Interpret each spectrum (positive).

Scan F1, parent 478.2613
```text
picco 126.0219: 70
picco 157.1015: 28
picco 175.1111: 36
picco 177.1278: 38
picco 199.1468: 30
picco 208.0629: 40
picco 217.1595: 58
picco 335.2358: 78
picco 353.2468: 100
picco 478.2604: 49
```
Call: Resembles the [M+H]+ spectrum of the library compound (CC(CCC(=O)O)C1CCC2C3=CC=C4CC(=O)CCC4(C)C3CCC21C, m/z 371.2581); the precursor differs by +C2H5NO2S. Likely C26H39NO5S, observed as [M+H]+. Treat the relationship as a lead only. RT 2.4 min.
Peak formulas, by exact mass: 157.1015: C12H13+; 175.1111: C12H15O+; 177.1278: C12H17O+; 199.1468: C15H19+; 335.2358: C24H31O+ (C2H9NO4S lost); 353.2468: C24H33O2+ (C2H7NO3S lost); 478.2604: C26H40NO5S+ (precursor)

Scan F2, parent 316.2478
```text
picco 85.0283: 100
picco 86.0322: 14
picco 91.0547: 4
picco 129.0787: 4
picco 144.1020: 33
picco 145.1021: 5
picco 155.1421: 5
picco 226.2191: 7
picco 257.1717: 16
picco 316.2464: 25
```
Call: The ion is C17H34NO4+. Likely class: Fatty Acyls. RT 2.6 min.
Peak formulas, by exact mass: 85.0283: C4H5O2+; 91.0547: C7H7+; 144.1020: C7H14NO2+ (C10H20O2 lost); 155.1421: C10H19O+ (C7H15NO3 lost); 316.2464: C17H34NO4+ (precursor)

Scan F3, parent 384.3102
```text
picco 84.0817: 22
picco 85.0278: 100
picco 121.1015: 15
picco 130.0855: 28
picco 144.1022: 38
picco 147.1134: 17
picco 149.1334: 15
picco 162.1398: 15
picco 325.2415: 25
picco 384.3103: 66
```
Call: The ion is C22H42NO4+. RT 3.6 min.
Peak formulas, by exact mass: 85.0278: C4H5O2+; 121.1015: C9H13+; 130.0855: C6H12NO2+; 144.1022: C7H14NO2+; 162.1398: C12H18+•; 384.3103: C22H42NO4+ (precursor)

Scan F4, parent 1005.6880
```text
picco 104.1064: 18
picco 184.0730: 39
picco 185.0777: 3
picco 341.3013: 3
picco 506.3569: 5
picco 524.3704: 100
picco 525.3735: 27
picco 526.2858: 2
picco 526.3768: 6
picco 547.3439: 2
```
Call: Unknown. RT 4.2 min.

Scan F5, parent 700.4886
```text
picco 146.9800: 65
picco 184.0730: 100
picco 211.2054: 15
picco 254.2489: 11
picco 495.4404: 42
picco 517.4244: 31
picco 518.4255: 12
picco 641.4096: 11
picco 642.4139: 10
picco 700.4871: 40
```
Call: The ion is C36H72NNaO8P+. Likely class: Glycerophospholipids. RT 6.1 min.
Peak formulas, by exact mass: 211.2054: C14H27O+; 495.4404: C31H59O4+; 700.4871: C36H72NNaO8P+ (precursor)

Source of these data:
Organism: Mus musculus
Instrument: impact
This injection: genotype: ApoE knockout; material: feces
Data set: ApoE-Knockout Mice Hypoxia Antibiotics
